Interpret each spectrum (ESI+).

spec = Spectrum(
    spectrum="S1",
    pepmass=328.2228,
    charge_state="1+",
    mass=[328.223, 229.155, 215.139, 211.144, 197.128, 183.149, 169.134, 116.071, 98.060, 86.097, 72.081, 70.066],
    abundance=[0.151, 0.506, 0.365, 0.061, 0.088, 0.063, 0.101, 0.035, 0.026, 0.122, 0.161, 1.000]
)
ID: Composition C16H30N3O4+; not identified further. Likely class: Carboxylic acids and derivatives. Estimated probability 1.00. RT 470 s.
Annotated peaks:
  m/z 70.066 C4H8N+
  m/z 72.081 C4H10N+
  m/z 86.097 C5H12N+
  m/z 169.134 C9H17N2O+
  m/z 183.149 C10H19N2O+
  m/z 197.128 C10H17N2O2+
  m/z 211.144 C11H19N2O2+
  m/z 215.139 C10H19N2O3+
  m/z 229.155 C11H21N2O3+ (C5H9NO lost)
  m/z 328.223 precursor

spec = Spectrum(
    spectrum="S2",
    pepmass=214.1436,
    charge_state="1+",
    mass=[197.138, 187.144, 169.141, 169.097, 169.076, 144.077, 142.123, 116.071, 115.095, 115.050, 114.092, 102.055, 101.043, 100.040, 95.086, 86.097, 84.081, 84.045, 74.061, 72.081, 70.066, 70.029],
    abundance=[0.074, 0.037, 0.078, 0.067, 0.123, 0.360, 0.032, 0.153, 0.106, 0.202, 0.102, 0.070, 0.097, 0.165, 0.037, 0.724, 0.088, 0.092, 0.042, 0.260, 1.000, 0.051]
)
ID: C11H20NO3+; most likely C11H19NO3 as [M+H]+. No structure assigned. Likely class: Carboxylic acids and derivatives. Estimated probability 0.92. RT 481 s.
Annotated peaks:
  m/z 70.029 C3H4NO+
  m/z 70.066 C4H8N+
  m/z 72.081 C4H10N+
  m/z 74.061 C3H8NO+
  m/z 84.045 C4H6NO+
  m/z 84.081 C5H10N+
  m/z 86.097 C5H12N+
  m/z 100.040 C4H6NO2+
  m/z 102.055 C4H8NO2+
  m/z 114.092 C6H12NO+
  m/z 116.071 C5H10NO2+ (C6H10O lost)

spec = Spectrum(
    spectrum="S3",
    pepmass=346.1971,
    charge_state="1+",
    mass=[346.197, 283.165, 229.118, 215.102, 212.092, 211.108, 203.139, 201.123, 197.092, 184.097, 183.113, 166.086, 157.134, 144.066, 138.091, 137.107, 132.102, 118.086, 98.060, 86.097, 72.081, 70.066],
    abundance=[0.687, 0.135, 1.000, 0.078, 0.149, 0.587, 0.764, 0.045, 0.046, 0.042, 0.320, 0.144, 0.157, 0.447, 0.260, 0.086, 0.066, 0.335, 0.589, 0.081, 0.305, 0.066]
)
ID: C15H28N3O6+; most likely C15H27N3O6 as [M+H]+. No structure assigned. Estimated probability 1.00. RT 488 s.
Annotated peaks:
  m/z 70.066 C4H8N+
  m/z 72.081 C4H10N+
  m/z 86.097 C5H12N+
  m/z 98.060 C5H8NO+
  m/z 118.086 C5H12NO2+
  m/z 132.102 C6H14NO2+
  m/z 137.107 C8H13N2+
  m/z 138.091 C8H12NO+
  m/z 144.066 C6H10NO3+
  m/z 157.134 C8H17N2O+
  m/z 166.086 C9H12NO2+
  m/z 183.113 C9H15N2O2+
  m/z 184.097 C9H14NO3+
  m/z 197.092 C9H13N2O3+
  m/z 201.123 C9H17N2O3+
  m/z 203.139 C9H19N2O3+
  m/z 211.108 C10H15N2O3+
  m/z 212.092 C10H14NO4+
  m/z 215.102 C9H15N2O4+
  m/z 229.118 C10H17N2O4+
  m/z 283.165 C14H23N2O4+ (CH5NO2 lost)
  m/z 346.197 precursor

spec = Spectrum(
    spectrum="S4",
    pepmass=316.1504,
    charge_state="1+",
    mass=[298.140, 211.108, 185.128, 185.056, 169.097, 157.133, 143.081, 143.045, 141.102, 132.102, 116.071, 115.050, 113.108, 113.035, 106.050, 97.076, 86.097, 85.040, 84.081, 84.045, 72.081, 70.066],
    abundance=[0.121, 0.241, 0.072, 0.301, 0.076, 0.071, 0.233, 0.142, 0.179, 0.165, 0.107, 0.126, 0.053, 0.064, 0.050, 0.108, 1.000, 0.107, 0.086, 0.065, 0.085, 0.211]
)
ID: Composition C13H22N3O6+; not identified further. Estimated probability 0.99. RT 490 s.
Annotated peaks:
  m/z 70.066 C4H8N+
  m/z 72.081 C4H10N+
  m/z 84.045 C4H6NO+
  m/z 84.081 C5H10N+
  m/z 85.040 C3H5N2O+
  m/z 86.097 C5H12N+
  m/z 97.076 C5H9N2+
  m/z 106.050 C3H8NO3+
  m/z 113.035 C4H5N2O2+
  m/z 113.108 C6H13N2+
  m/z 115.050 C4H7N2O2+
  m/z 116.071 C5H10NO2+
  m/z 132.102 C6H14NO2+
  m/z 141.102 C7H13N2O+
  m/z 143.045 C5H7N2O3+
  m/z 143.081 C6H11N2O2+
  m/z 157.133 C8H17N2O+
  m/z 169.097 C8H13N2O2+
  m/z 185.056 C7H9N2O4+
  m/z 185.128 C9H17N2O2+
  m/z 211.108 C10H15N2O3+
  m/z 298.140 C13H20N3O5+ (H2O lost)

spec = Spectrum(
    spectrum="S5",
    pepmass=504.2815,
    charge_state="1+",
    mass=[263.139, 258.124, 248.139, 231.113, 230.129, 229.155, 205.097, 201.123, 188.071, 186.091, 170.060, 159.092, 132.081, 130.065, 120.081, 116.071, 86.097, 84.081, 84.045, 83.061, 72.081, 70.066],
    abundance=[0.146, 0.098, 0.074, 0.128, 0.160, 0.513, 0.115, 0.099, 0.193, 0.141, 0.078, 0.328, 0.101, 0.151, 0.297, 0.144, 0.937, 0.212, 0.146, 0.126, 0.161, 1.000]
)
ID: C25H38N5O6+; most likely C25H37N5O6 as [M+H]+. No structure assigned. Estimated probability 0.99. RT 494 s.
Annotated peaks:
  m/z 70.066 C4H8N+
  m/z 72.081 C4H10N+
  m/z 83.061 C4H7N2+
  m/z 84.045 C4H6NO+
  m/z 84.081 C5H10N+
  m/z 86.097 C5H12N+
  m/z 116.071 C5H10NO2+
  m/z 120.081 C8H10N+
  m/z 130.065 C9H8N+
  m/z 132.081 C9H10N+
  m/z 159.092 C10H11N2+
  m/z 170.060 C11H8NO+
  m/z 186.091 C12H12NO+
  m/z 188.071 C11H10NO2+
  m/z 201.123 C9H17N2O3+
  m/z 205.097 C11H13N2O2+
  m/z 229.155 C11H21N2O3+
  m/z 230.129 C13H16N3O+
  m/z 231.113 C13H15N2O2+
  m/z 258.124 C14H16N3O2+
  m/z 263.139 C14H19N2O3+

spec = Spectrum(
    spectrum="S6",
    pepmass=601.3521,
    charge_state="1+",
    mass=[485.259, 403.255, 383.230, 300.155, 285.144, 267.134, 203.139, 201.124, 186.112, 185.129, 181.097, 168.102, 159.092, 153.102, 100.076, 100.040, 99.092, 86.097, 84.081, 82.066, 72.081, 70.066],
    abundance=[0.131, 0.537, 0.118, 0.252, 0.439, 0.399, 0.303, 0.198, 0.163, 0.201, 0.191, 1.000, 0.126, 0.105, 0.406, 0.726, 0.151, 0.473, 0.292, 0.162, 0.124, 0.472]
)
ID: C27H49N6O9+; most likely C27H48N6O9 as [M+H]+. No structure assigned. Estimated probability 0.94. RT 501 s.
Ranked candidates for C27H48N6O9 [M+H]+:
  13% deferrioxamine E, O=C1CCC(O)=NCCCCCN(O)C(=O)CCC(O)=NCCCCCN(O)C(=O)CCC(O)=NCCCCCN1O
  87% other
Annotated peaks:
  m/z 70.066 C4H8N+
  m/z 72.081 C4H10N+
  m/z 82.066 C5H8N+
  m/z 84.081 C5H10N+
  m/z 86.097 C5H12N+
  m/z 99.092 C5H11N2+
  m/z 100.040 C4H6NO2+
  m/z 100.076 C5H10NO+
  m/z 153.102 C8H13N2O+
  m/z 159.092 C10H11N2+
  m/z 168.102 C9H14NO2+
  m/z 181.097 C9H13N2O2+
  m/z 185.129 C9H17N2O2+
  m/z 186.112 C9H16NO3+
  m/z 201.124 C9H17N2O3+
  m/z 203.139 C9H19N2O3+
  m/z 267.134 C13H19N2O4+
  m/z 285.144 C13H21N2O5+
  m/z 300.155 C13H22N3O5+
  m/z 403.255 C18H35N4O6+

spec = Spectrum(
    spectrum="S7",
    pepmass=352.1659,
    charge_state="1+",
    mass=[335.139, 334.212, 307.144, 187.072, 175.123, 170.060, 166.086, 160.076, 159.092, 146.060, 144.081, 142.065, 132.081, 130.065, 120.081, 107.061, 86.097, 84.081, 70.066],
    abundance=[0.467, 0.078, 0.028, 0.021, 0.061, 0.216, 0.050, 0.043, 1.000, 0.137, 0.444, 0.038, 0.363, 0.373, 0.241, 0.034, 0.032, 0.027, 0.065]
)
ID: Putatively Trp-Phe (C20H21N3O3, [M+H]+): NC(Cc1c[nH]c2ccccc12)C(=O)NC(Cc1ccccc1)C(=O)O. Compound class: Organic acids and derivatives / Carboxylic acids and derivatives. RT 501 s.
Annotated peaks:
  m/z 120.081 C8H10N+ phenylalanine immonium
  m/z 130.065 C9H8N+ indolylmethyl (quinolinium)
  m/z 132.081 C9H10N+ (*Cc1c[nH]c2ccccc12)
  m/z 142.065 C10H8N+
  m/z 144.081 C10H10N+
  m/z 146.060 C9H8NO+
  m/z 159.092 C10H11N2+ tryptophan immonium
  m/z 160.076 C10H10NO+
  m/z 166.086 C9H12NO2+ (*NC(Cc1ccccc1)C(=O)O)
  m/z 170.060 C11H8NO+
  m/z 307.144 C19H19N2O2+ (CH3NO lost)
  m/z 335.139 C20H19N2O3+ (NH3 lost)

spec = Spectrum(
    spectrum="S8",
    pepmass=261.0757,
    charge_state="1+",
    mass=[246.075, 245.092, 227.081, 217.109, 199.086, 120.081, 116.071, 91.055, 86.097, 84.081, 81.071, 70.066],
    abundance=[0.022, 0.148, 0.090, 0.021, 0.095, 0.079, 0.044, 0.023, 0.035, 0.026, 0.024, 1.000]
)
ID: Unknown. RT 507 s.

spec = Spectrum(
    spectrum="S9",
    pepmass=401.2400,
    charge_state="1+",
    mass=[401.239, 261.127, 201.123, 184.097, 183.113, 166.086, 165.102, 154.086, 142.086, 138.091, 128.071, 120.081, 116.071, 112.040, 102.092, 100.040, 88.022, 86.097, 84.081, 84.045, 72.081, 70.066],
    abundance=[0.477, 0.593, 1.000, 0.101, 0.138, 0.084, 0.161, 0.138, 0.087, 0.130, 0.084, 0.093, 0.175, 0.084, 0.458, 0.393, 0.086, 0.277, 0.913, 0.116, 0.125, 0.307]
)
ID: C18H32N4O6, [M+H]+: Bisucaberin or an isomer (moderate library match). O=C1CCC(=O)N(O)CCCCCNC(=O)CCC(=O)N(O)CCCCCN1. Class: Phenylpropanoids and polyketides / Macrolactams. RT 511 s.
Annotated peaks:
  m/z 70.066 C4H8N+
  m/z 72.081 C4H10N+
  m/z 84.045 C4H6NO+
  m/z 84.081 C5H10N+
  m/z 86.097 C5H12N+
  m/z 100.040 C4H6NO2+
  m/z 102.092 C5H12NO+
  m/z 112.040 C5H6NO2+
  m/z 120.081 C8H10N+
  m/z 138.091 C8H12NO+
  m/z 142.086 C7H12NO2+
  m/z 154.086 C8H12NO2+
  m/z 165.102 C9H13N2O+
  m/z 166.086 C9H12NO2+
  m/z 183.113 C9H15N2O2+
  m/z 184.097 C9H14NO3+
  m/z 201.123 C9H17N2O3+
  m/z 401.239 precursor

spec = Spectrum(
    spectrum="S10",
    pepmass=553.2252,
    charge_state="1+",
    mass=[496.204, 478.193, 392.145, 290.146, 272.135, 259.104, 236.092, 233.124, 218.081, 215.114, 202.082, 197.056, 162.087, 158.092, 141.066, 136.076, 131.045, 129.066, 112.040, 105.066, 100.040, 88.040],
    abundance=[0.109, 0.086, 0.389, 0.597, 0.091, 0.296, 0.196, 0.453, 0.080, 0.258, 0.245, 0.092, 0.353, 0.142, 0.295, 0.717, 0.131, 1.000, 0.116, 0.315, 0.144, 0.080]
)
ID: C23H33N6O10+; most likely C23H32N6O10 as [M+H]+. No structure assigned. Likely class: Peptidomimetics. Estimated probability 0.97. RT 518 s.
Annotated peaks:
  m/z 88.040 C3H6NO2+
  m/z 100.040 C4H6NO2+
  m/z 105.066 C3H9N2O2+
  m/z 112.040 C5H6NO2+
  m/z 129.066 C5H9N2O2+
  m/z 131.045 C4H7N2O3+
  m/z 136.076 C8H10NO+
  m/z 141.066 C6H9N2O2+
  m/z 158.092 C6H12N3O2+
  m/z 162.087 C5H12N3O3+
  m/z 197.056 C8H9N2O4+
  m/z 202.082 C7H12N3O4+
  m/z 215.114 C8H15N4O3+
  m/z 218.081 C12H12NO3+
  m/z 233.124 C8H17N4O4+
  m/z 236.092 C12H14NO4+
  m/z 290.146 C10H20N5O5+
  m/z 478.193 C21H28N5O8+ (C2H5NO2 lost)
  m/z 496.204 C21H30N5O9+ (C2H3NO lost)

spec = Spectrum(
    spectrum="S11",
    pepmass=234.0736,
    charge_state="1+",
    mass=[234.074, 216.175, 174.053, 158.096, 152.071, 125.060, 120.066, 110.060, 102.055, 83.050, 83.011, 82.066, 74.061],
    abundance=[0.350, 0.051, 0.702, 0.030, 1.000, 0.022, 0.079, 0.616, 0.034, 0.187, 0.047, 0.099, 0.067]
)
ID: C10H13NNaO4+; most likely C10H13NO4 as [M+Na]+. No structure assigned. Estimated probability 0.98. RT 519 s.
Annotated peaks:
  m/z 74.061 C3H8NO+
  m/z 82.066 C5H8N+
  m/z 83.011 C2H4NaO2+
  m/z 83.050 C5H7O+
  m/z 110.060 C6H8NO+
  m/z 120.066 C4H10NO3+
  m/z 152.071 C8H10NO2+ (C2H3NaO2 lost)
  m/z 174.053 C8H9NNaO2+ (C2H4O2 lost)
  m/z 234.074 precursor

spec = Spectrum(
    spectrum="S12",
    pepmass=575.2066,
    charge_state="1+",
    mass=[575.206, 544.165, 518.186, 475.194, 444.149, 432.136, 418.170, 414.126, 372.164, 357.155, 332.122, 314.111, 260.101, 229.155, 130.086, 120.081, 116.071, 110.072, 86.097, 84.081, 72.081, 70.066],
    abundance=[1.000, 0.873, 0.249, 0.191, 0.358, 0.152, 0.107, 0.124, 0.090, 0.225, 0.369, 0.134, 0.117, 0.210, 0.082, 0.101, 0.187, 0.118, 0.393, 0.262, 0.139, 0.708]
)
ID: C23H32N6NaO10+; most likely C23H32N6O10 as [M+Na]+. No structure assigned. This ion alone may not settle the call. Estimated probability 0.91. RT 519 s.
Annotated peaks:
  m/z 70.066 C4H8N+
  m/z 72.081 C4H10N+
  m/z 84.081 C5H10N+
  m/z 86.097 C5H12N+
  m/z 110.072 C5H8N3+
  m/z 116.071 C5H10NO2+
  m/z 120.081 C8H10N+
  m/z 130.086 C6H12NO2+
  m/z 229.155 C11H21N2O3+
  m/z 260.101 C11H15N3NaO3+
  m/z 372.164 C15H27NNaO8+
  m/z 414.126 C15H20N5O9+
  m/z 432.136 C13H23N5NaO10+
  m/z 518.186 C21H29N5NaO9+ (C2H3NO lost)
  m/z 544.165 C22H27N5NaO10+ (CH5N lost)
  m/z 575.206 precursor

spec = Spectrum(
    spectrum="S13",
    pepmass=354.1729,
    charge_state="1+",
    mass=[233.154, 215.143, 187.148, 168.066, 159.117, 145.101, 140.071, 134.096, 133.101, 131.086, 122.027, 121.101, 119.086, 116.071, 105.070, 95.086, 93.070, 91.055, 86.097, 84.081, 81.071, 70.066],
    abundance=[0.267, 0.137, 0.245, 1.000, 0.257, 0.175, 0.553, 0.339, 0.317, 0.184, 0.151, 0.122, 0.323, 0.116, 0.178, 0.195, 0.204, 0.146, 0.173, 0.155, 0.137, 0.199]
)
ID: C18H28NO4S+; most likely C18H27NO4S as [M+H]+. No structure assigned. Estimated probability 0.93. RT 521 s.
Annotated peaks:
  m/z 70.066 C4H8N+
  m/z 81.071 C6H9+
  m/z 84.081 C5H10N+
  m/z 86.097 C5H12N+
  m/z 91.055 C7H7+
  m/z 93.070 C7H9+
  m/z 95.086 C7H11+
  m/z 105.070 C8H9+
  m/z 116.071 C5H10NO2+
  m/z 119.086 C9H11+
  m/z 121.101 C9H13+
  m/z 122.027 C3H8NO2S+
  m/z 131.086 C10H11+
  m/z 133.101 C10H13+
  m/z 134.096 C9H12N+
  m/z 140.071 C7H10NO2+
  m/z 145.101 C11H13+
  m/z 159.117 C12H15+
  m/z 168.066 C8H10NO3+
  m/z 187.148 C14H19+
  m/z 215.143 C15H19O+
  m/z 233.154 C15H21O2+

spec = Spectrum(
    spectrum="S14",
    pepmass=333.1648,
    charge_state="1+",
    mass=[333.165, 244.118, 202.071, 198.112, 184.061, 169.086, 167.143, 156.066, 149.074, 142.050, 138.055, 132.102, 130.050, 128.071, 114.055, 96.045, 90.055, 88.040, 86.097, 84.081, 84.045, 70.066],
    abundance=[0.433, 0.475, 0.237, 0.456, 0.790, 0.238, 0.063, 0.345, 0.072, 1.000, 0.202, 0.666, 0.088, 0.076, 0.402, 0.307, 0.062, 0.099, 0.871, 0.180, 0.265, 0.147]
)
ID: C14H25N2O7+; most likely C14H24N2O7 as [M+H]+. No structure assigned. Likely class: Carboxylic acids and derivatives. Estimated probability 0.95. RT 524 s.
Annotated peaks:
  m/z 70.066 C4H8N+
  m/z 84.045 C4H6NO+
  m/z 84.081 C5H10N+
  m/z 86.097 C5H12N+
  m/z 88.040 C3H6NO2+
  m/z 90.055 C3H8NO2+
  m/z 96.045 C5H6NO+
  m/z 114.055 C5H8NO2+
  m/z 128.071 C6H10NO2+
  m/z 130.050 C5H8NO3+
  m/z 132.102 C6H14NO2+
  m/z 138.055 C7H8NO2+
  m/z 142.050 C6H8NO3+
  m/z 156.066 C7H10NO3+
  m/z 167.143 C11H19O+
  m/z 169.086 C9H13O3+
  m/z 184.061 C8H10NO4+
  m/z 198.112 C10H16NO3+
  m/z 202.071 C8H12NO5+
  m/z 244.118 C11H18NO5+ (C3H7NO2 lost)
  m/z 333.165 precursor

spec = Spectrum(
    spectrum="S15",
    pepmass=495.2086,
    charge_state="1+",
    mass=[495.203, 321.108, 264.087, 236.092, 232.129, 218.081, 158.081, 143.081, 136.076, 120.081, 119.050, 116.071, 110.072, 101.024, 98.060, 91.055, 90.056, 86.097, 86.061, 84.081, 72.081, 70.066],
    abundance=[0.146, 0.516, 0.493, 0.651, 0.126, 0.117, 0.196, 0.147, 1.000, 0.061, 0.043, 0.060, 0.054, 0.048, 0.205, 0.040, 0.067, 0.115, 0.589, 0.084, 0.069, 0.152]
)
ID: C22H31N4O9+; most likely C22H30N4O9 as [M+H]+. No structure assigned. Estimated probability 0.93. RT 529 s.
Annotated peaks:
  m/z 70.066 C4H8N+
  m/z 72.081 C4H10N+
  m/z 84.081 C5H10N+
  m/z 86.061 C4H8NO+
  m/z 86.097 C5H12N+
  m/z 90.056 C3H8NO2+
  m/z 98.060 C5H8NO+
  m/z 101.024 C4H5O3+
  m/z 110.072 C5H8N3+
  m/z 116.071 C5H10NO2+
  m/z 119.050 C8H7O+
  m/z 120.081 C8H10N+
  m/z 136.076 C8H10NO+
  m/z 143.081 C6H11N2O2+
  m/z 158.081 C7H12NO3+
  m/z 218.081 C12H12NO3+
  m/z 232.129 C9H18N3O4+
  m/z 236.092 C12H14NO4+
  m/z 264.087 C13H14NO5+
  m/z 321.108 C15H17N2O6+

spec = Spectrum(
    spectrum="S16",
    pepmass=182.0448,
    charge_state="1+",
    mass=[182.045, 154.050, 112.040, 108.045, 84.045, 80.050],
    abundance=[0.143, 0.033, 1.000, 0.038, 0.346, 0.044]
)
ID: Composition C8H8NO4+; not identified further. Estimated probability 1.00. RT 543 s.
Annotated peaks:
  m/z 80.050 C5H6N+
  m/z 84.045 C4H6NO+ (C4H2O3 lost)
  m/z 112.040 C5H6NO2+ (C3H2O2 lost)
  m/z 182.045 precursor

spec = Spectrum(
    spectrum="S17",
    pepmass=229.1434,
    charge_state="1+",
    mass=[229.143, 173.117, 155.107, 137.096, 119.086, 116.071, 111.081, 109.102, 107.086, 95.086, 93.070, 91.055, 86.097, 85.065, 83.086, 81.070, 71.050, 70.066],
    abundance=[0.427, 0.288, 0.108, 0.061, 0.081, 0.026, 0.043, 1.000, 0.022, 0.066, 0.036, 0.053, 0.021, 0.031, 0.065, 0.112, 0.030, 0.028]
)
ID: C12H21O4+; most likely C12H20O4 as [M+H]+. No structure assigned. Estimated probability 0.92. RT 545 s.
Annotated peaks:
  m/z 81.070 C6H9+
  m/z 83.086 C6H11+
  m/z 91.055 C7H7+
  m/z 95.086 C7H11+
  m/z 109.102 C8H13+
  m/z 111.081 C7H11O+
  m/z 119.086 C9H11+
  m/z 137.096 C9H13O+ (C3H8O3 lost)
  m/z 155.107 C9H15O2+ (C3H6O2 lost)
  m/z 173.117 C9H17O3+ (C3H4O lost)
  m/z 229.143 precursor

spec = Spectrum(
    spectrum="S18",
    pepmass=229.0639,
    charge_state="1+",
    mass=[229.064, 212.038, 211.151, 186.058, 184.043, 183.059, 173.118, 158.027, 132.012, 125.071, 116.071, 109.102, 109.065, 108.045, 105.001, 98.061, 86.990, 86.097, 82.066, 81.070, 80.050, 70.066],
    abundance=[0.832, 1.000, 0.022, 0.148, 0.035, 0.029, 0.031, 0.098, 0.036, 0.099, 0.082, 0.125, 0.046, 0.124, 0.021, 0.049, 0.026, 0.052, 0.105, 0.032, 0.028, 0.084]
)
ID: Composition C9H13N2O3S+; not identified further. Estimated probability 0.99. RT 552 s.
Annotated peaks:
  m/z 70.066 C4H8N+
  m/z 82.066 C5H8N+
  m/z 98.061 C5H8NO+
  m/z 108.045 C6H6NO+
  m/z 109.065 C7H9O+
  m/z 109.102 C8H13+
  m/z 116.071 C5H10NO2+
  m/z 125.071 C6H9N2O+
  m/z 158.027 C6H8NO2S+ (C3H5NO lost)
  m/z 186.058 C8H12NO2S+ (HNCO lost)
  m/z 212.038 C9H10NO3S+ (NH3 lost)
  m/z 229.064 precursor

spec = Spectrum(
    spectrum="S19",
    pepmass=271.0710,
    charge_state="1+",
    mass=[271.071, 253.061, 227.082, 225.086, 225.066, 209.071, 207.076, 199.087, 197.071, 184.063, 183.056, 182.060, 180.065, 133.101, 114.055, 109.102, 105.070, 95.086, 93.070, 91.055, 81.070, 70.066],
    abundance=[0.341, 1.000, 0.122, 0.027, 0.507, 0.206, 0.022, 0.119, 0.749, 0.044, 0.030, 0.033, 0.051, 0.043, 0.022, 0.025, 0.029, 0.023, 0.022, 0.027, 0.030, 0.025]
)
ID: C14H11N2O4+; most likely C14H10N2O4 as [M+H]+. No structure assigned. Estimated probability 0.86. RT 552 s.
Annotated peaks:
  m/z 197.071 C12H9N2O+ (C2H2O3 lost)
  m/z 199.087 C12H11N2O+ (C2O3 lost)
  m/z 209.071 C13H9N2O+ (CH2O3 lost)
  m/z 225.066 C13H9N2O2+ (CH2O2 lost)
  m/z 227.082 C13H11N2O2+ (CO2 lost)
  m/z 253.061 C14H9N2O3+ (H2O lost)
  m/z 271.071 precursor

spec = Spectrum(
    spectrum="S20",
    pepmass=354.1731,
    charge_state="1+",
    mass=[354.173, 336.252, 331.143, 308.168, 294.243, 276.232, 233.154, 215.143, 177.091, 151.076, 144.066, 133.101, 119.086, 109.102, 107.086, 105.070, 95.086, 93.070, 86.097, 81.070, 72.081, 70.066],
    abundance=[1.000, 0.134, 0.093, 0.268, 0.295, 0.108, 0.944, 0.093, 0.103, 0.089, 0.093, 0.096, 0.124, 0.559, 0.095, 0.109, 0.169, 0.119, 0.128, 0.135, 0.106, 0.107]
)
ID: C18H28NO4S+; most likely C18H27NO4S as [M+H]+. No structure assigned. Estimated probability 0.93. RT 557 s.
Annotated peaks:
  m/z 70.066 C4H8N+
  m/z 72.081 C4H10N+
  m/z 81.070 C6H9+
  m/z 86.097 C5H12N+
  m/z 93.070 C7H9+
  m/z 95.086 C7H11+
  m/z 105.070 C8H9+
  m/z 107.086 C8H11+
  m/z 109.102 C8H13+
  m/z 119.086 C9H11+
  m/z 133.101 C10H13+
  m/z 144.066 C6H10NO3+
  m/z 151.076 C9H11O2+
  m/z 177.091 C11H13O2+
  m/z 215.143 C15H19O+
  m/z 233.154 C15H21O2+
  m/z 354.173 precursor

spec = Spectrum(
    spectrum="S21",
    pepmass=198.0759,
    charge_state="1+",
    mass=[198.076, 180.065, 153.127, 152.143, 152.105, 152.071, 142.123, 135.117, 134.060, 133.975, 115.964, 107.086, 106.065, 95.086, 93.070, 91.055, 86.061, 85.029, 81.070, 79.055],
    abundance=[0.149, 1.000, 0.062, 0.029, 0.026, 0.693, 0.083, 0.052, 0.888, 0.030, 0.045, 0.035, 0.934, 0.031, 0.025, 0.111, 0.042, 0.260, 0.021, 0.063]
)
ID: C9H12NO4+; most likely C9H11NO4 as [M+H]+. No structure assigned. Estimated probability 0.88. RT 557 s.
Ranked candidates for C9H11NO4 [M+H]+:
  26% 2-pyrrol-1-ylpentanedioic acid, O=C(O)CCC(C(=O)O)n1cccc1
  74% other
Annotated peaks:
  m/z 79.055 C6H7+
  m/z 85.029 C4H5O2+
  m/z 86.061 C4H8NO+
  m/z 91.055 C7H7+
  m/z 106.065 C7H8N+ (C2H4O4 lost)
  m/z 134.060 C8H8NO+ (CH2O2 + H2O lost)
  m/z 152.071 C8H10NO2+ (CH2O2 lost)
  m/z 180.065 C9H10NO3+ (H2O lost)
  m/z 198.076 precursor

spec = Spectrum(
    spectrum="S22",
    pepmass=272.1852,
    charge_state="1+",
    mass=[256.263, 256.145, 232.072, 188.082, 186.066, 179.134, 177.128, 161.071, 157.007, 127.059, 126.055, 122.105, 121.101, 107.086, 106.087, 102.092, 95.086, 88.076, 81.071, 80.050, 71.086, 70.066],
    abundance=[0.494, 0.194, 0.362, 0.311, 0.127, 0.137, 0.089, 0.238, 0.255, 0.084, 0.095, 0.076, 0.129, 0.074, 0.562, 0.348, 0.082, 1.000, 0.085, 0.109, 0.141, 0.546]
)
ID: Composition C14H26NO4+; not identified further. Estimated probability 0.94. RT 559 s.
Annotated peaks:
  m/z 71.086 C5H11+
  m/z 81.071 C6H9+
  m/z 95.086 C7H11+
  m/z 107.086 C8H11+
  m/z 121.101 C9H13+
  m/z 177.128 C12H17O+ (C2H9NO3 lost)

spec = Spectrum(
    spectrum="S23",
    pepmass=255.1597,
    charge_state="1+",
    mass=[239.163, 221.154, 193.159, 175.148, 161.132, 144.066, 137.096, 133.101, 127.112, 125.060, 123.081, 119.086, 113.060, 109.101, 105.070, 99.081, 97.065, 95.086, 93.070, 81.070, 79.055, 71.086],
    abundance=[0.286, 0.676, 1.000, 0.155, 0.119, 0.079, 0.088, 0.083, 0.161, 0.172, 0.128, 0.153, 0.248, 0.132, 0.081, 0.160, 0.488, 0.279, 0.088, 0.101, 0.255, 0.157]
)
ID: Composition C14H23O4+; not identified further. Estimated probability 1.00. RT 564 s.
Annotated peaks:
  m/z 71.086 C5H11+
  m/z 79.055 C6H7+
  m/z 81.070 C6H9+
  m/z 93.070 C7H9+
  m/z 95.086 C7H11+
  m/z 97.065 C6H9O+
  m/z 99.081 C6H11O+
  m/z 105.070 C8H9+
  m/z 109.101 C8H13+
  m/z 113.060 C6H9O2+
  m/z 119.086 C9H11+
  m/z 123.081 C8H11O+
  m/z 125.060 C7H9O2+
  m/z 127.112 C8H15O+
  m/z 133.101 C10H13+
  m/z 137.096 C9H13O+
  m/z 161.132 C12H17+ (C2H6O4 lost)
  m/z 175.148 C13H19+ (CH4O4 lost)
  m/z 193.159 C13H21O+ (CH2O3 lost)

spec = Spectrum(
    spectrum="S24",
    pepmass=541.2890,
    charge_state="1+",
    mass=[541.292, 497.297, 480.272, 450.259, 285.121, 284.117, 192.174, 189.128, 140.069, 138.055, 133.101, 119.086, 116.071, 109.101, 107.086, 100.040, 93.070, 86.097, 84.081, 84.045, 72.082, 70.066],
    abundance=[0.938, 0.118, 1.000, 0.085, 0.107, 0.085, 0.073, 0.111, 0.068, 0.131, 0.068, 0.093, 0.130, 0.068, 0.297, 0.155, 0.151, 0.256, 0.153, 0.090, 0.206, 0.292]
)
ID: C28H42N2NaO7+; most likely C28H42N2O7 as [M+Na]+. No structure assigned. Estimated probability 0.90. RT 565 s.
Annotated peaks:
  m/z 70.066 C4H8N+
  m/z 72.082 C4H10N+
  m/z 84.045 C4H6NO+
  m/z 84.081 C5H10N+
  m/z 86.097 C5H12N+
  m/z 93.070 C7H9+
  m/z 100.040 C4H6NO2+
  m/z 107.086 C8H11+
  m/z 109.101 C8H13+
  m/z 116.071 C5H10NO2+
  m/z 119.086 C9H11+
  m/z 133.101 C10H13+
  m/z 138.055 C7H8NO2+
  m/z 140.069 C5H11NNaO2+
  m/z 189.128 C13H17O+
  m/z 192.174 C13H22N+
  m/z 285.121 C13H19NO6+•
  m/z 480.272 C27H39NNaO5+ (CH3NO2 lost)
  m/z 541.292 precursor

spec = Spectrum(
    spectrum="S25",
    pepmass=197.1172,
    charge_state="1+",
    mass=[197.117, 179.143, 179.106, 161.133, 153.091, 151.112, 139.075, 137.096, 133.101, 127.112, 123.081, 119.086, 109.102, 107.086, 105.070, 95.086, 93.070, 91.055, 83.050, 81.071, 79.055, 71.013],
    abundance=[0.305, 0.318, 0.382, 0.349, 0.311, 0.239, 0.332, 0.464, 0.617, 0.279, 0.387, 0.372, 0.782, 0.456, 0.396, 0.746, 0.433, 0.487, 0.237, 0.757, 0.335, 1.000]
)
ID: Precursor ion composition C11H17O3+; no structure assigned. RT 566 s.
Annotated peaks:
  m/z 71.013 C3H3O2+
  m/z 79.055 C6H7+
  m/z 81.071 C6H9+
  m/z 83.050 C5H7O+
  m/z 91.055 C7H7+
  m/z 93.070 C7H9+
  m/z 95.086 C7H11+
  m/z 105.070 C8H9+ (C3H8O3 lost)
  m/z 107.086 C8H11+ (C3H6O3 lost)
  m/z 109.102 C8H13+ (C3H4O3 lost)
  m/z 119.086 C9H11+ (C2H6O3 lost)
  m/z 123.081 C8H11O+ (C3H6O2 lost)
  m/z 127.112 C8H15O+ (C3H2O2 lost)
  m/z 133.101 C10H13+ (CH2O2 + H2O lost)
  m/z 137.096 C9H13O+ (C2H4O2 lost)
  m/z 139.075 C8H11O2+ (C3H6O lost)
  m/z 151.112 C10H15O+ (CH2O2 lost)
  m/z 153.091 C9H13O2+ (C2H4O lost)
  m/z 179.106 C11H15O2+ (H2O lost)
  m/z 197.117 precursor

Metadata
Organism or sample type: Streptomyces clavuligerus
Acquired on: Q Exactive
Extract: methanol
Genotype: nocE overexpression
Data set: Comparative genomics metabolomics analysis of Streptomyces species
